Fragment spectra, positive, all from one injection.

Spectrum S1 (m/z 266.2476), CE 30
strong (>30%): 266.2488 [C17H32NO+ precursor] 110.0964 [C7H12N+] 71.0860 [C5H11+] 58.0192
-> Ion formula C17H32NO+; adduct and structure open. Retention time: 84 s.

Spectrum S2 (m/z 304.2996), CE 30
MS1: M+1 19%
strong (>30%): 304.2997 [C21H38N+ precursor]
medium (5-30%): 212.2378 [C14H30N+ (C7H8 lost)] 91.0541 [C7H7+]
weak (<5%): 113.0601 101.0594 81.9472
-> Ion formula C21H38N+; adduct and structure open. Retention time: 85 s.

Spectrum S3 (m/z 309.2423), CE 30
strong (>30%): 309.2415 [C19H33O3+ precursor] 179.1434 [C12H19O+] 151.1099 143.0448 137.1324 [C10H17+] 135.1163 [C10H15+] 128.1192 123.1172 [C9H15+] 123.0801 [C8H11O+] 121.1007 [C9H13+] 118.0498 113.0965 [C7H13O+] 109.1013 [C8H13+] 97.0649 [C6H9O+] 78.9197
-> Ion formula C19H33O3+; adduct and structure open. May be an in-source fragment. Retention time: 85 s.

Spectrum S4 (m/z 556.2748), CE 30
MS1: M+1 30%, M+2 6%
strong (>30%): 225.1118 [C12H17O4+]
medium (5-30%): 467.2261 [C24H35O9+ (C3H7NO2 lost)] 395.2065 [C21H31O7+] 153.0906 [C9H13O2+] 81.0697 [C6H9+]
weak (<5%): 99.0801 [C6H11O+]
-> Ion C27H42NO11+, likely [M+NH4]+ of C27H38O11; structure open. Retention time: 89 s.
Chance of each structure for C27H38O11 [M+NH4]+: C=CC(=O)OCC(CC)(COCCC(=O)OCC(CC)(COC(=O)C=C)COC(=O)C=C)COC(=O)C=C (0.46); C=CC(=O)OCCC(=O)OCC(CC)(COCC(CC)(COC(=O)C=C)COC(=O)C=C)COC(=O)C=C (in silico) (0.04); none of these (0.50)

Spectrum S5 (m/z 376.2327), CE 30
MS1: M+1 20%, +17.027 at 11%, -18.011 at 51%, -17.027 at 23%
strong (>30%): 141.8807 113.0598 [C6H9O2+] 99.0434 [C5H7O2+] 97.0646 [C6H9O+] 88.1120 [C5H14N+] 60.0203
-> Best ion formula, uncertain: C18H34NO7+. Retention time: 90 s.

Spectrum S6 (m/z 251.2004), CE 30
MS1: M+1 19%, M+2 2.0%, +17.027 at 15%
strong (>30%): 251.2004 [C16H27O2+ precursor] 151.1116 [C10H15O+]
medium (5-30%): 191.1796 [C14H23+ (C2H4O2 lost)] 152.1200 137.0964 [C9H13O+] 133.0647 [C9H9O+] 123.1170 [C9H15+] 123.0801 [C8H11O+] 109.1018 [C8H13+] 109.0646 [C7H9O+]
weak (<5%): 61.0544
-> Ion formula C16H27O2+; adduct and structure open. Retention time: 96 s.

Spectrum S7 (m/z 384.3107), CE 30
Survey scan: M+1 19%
strong (>30%): 384.3104 [C22H42NO4+ precursor] 85.0282 [C4H5O2+]
medium (5-30%): 325.2370 [C19H33O4+ (C3H9N lost)] 88.1119 [C5H14N+] 60.0807 [C3H10N+]
weak (<5%): 223.2062 205.1953 [C15H25+] 151.1479 [C11H19+] 144.1017 [C7H14NO2+] 135.1164 [C10H15+] 123.1166 [C9H15+] 113.0960 [C7H13O+] 109.1009 [C8H13+] 95.0852 [C7H11+]
-> Level 3: CAR 15:1 | C22H41NO4 | [M+H]+. The chain is known only by its carbons and double bonds. Retention time: 106 s.

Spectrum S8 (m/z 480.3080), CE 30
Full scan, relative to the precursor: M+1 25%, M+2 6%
strong (>30%): 184.0731 [C5H15NO4P+] 119.0853 [C9H11+] 104.1067 [C5H14NO+]
medium (5-30%): 480.3087 [C23H47NO7P+ precursor] 462.2975 [C23H45NO6P+ (H2O lost)]
weak (<5%): 184.0519 86.0962 [C5H12N+]
-> Lipid: LPC 15:1 (C23H46NO7P, [M+H]+). Retention time: 108 s.

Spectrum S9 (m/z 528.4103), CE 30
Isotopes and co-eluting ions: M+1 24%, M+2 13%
strong (>30%): 133.0860 [C6H13O3+] 89.0595 [C4H9O2+] 85.1009 [C6H13+] 72.0808
medium (5-30%): 476.4186 359.2593 115.0461 71.0859 [C5H11+]
-> Ion formula C26H58NO9+; adduct and structure open. Retention time: 110 s.

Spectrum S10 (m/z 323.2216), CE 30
strong (>30%): 197.1540 [C12H21O2+] 179.1430 [C12H19O+] 127.1113 [C8H15O+]
medium (5-30%): 305.2472 181.1226 [C11H17O2+] 161.1329 [C12H17+] 151.1475 [C11H19+] 139.1117 [C9H15O+] 137.1326 [C10H17+] 135.1165 [C10H15+] 123.1169 [C9H15+] 123.0797 [C8H11O+] 111.0807 [C7H11O+] 109.1005 [C8H13+] 107.8864 107.0856 [C8H11+] 95.0853 [C7H11+] 83.0491 [C5H7O+]
-> Ion formula C19H31O4+; adduct and structure open. Retention time: 110 s.

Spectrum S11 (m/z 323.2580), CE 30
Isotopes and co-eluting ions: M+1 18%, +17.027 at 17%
strong (>30%): 323.2581 [C20H35O3+ precursor] 197.1550 181.1225 [C11H17O2+] 179.1425 [C12H19O+] 161.1326 [C12H17+] 139.1123 [C9H15O+] 127.1116 [C8H15O+] 121.1013 [C9H13+]
medium (5-30%): 305.2486 137.1326 [C10H17+] 135.1170 [C10H15+] 123.1170 [C9H15+] 123.0797 [C8H11O+] 111.0795 [C7H11O+] 109.1008 [C8H13+] 95.0858 [C7H11+] 83.0492 [C5H7O+] 59.0493 [C3H7O+]
-> Ion formula C20H35O3+; adduct and structure open. Retention time: 111 s.

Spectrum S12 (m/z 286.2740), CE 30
strong (>30%): 268.2635 [C17H34NO+ (H2O lost)] 230.0944
medium (5-30%): 250.2547 238.2531 [C16H32N+ (CH4O2 lost)] 174.0319 95.0854 [C7H11+]
-> Ion C17H36NO2+, likely [M+H]+ of C17H35NO2; structure open. Retention time: 113 s.

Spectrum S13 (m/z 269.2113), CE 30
strong (>30%): 191.1795 [C14H23+ (C2H6O3 lost)] 151.1480 [C11H19+] 137.1325 [C10H17+] 123.1166 [C9H15+] 111.1169 [C8H15+] 109.1003 [C8H13+] 95.0853 [C7H11+] 83.0855 [C6H11+] 69.0698 [C5H9+]
medium (5-30%): 269.2092 [C16H29O3+ precursor] 181.0853 163.1486 [C12H19+] 162.1839 127.1115 [C8H15O+] 123.0801 [C8H11O+] 121.1009 [C9H13+] 97.1011 [C7H13+] 55.0348
-> Ion formula C16H29O3+; adduct and structure open. Retention time: 121 s.

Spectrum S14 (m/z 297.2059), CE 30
strong (>30%): 161.8734 141.0910 [C8H13O2+] 123.1170 [C9H15+] 121.1029 109.1011 [C8H13+]
-> Ion formula C17H29O4+; adduct and structure open. Retention time: 121 s.

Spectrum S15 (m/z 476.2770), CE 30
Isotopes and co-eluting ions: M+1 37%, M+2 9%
strong (>30%): 335.2580 [C21H35O3+]
medium (5-30%): 451.3839 381.7614 180.1799 163.1473 [C12H19+] 123.1173 [C9H15+] 121.1011 [C9H13+] 95.0858 [C7H11+] 69.0700 [C5H9+]
-> Lipid: LPE 18:3 (C23H42NO7P, [M+H]+). Retention time: 122 s.

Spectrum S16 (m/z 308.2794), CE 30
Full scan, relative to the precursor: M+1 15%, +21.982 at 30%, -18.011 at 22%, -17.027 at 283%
strong (>30%): 151.0967 [C6H15O4+] 123.0798 [C8H11O+] 89.0595 85.1012 [C6H13+] 71.0855 [C5H11+]
medium (5-30%): 175.0303 53.9635 50.0725
-> Ion C16H38NO4+, likely [M+NH4]+ of C16H34O4; structure open. Retention time: 122 s.
Chance of each structure for C16H34O4 [M+NH4]+: 2-[2-(2-decoxyethoxy)ethoxy]ethanol, CCCCCCCCCCOCCOCCOCCO (0.17); 2-[2-(2-decan-2-yloxyethoxy)ethoxy]ethanol, CCCCCCCCC(C)OCCOCCOCCO (0.13); 2-[2-(2-decan-3-yloxyethoxy)ethoxy]ethanol, CCCCCCCC(CC)OCCOCCOCCO (0.04); none of these (0.66)

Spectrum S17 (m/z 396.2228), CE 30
strong (>30%): 292.0639 284.9703 283.9750 239.1512 133.0859 [C6H13O3+] 111.0794 [C7H11O+] 109.1007 [C8H13+] 105.0337 [C7H5O+] 89.0596 [C4H9O2+] 85.1012 [C6H13+]
-> Ion formula C17H34NO9+; adduct and structure open. This ion alone may not settle the call. Retention time: 124 s.

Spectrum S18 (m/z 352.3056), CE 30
strong (>30%): 195.1229 [C8H19O5+] 131.0705 [C6H11O3+] 123.0802 [C8H11O+] 101.0594 [C5H9O2+] 97.0647 [C6H9O+] 89.0596 74.0965
medium (5-30%): 289.3625 135.9304 133.0862 56.9722
-> Ion formula C18H42NO5+; adduct and structure open. Retention time: 125 s.

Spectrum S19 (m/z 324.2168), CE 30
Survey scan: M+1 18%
strong (>30%): 149.0231 [C8H5O3+]
medium (5-30%): 205.0863
weak (<5%): 97.0650 [C6H9O+] 87.8972
-> Ion formula C18H30NO4+; adduct and structure open. Likely class: Benzene and substituted derivatives. Retention time: 127 s.

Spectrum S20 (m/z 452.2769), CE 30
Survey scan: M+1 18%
strong (>30%): 311.2578 [C19H35O3+]
medium (5-30%): 193.1732
weak (<5%): 355.8625 344.1681 121.1007 [C9H13+]
-> LPE 16:1, C21H42NO7P, [M+H]+; lysophosphatidylethanolamine by its class-specific fragments. Double-bond position and branching are not determined. Retention time: 129 s.

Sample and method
Mass spectrometer: Thermo Orbitrap ID-X Tribrid
Method: positive mode lipidomics, C18
Run type: pooled QC
Run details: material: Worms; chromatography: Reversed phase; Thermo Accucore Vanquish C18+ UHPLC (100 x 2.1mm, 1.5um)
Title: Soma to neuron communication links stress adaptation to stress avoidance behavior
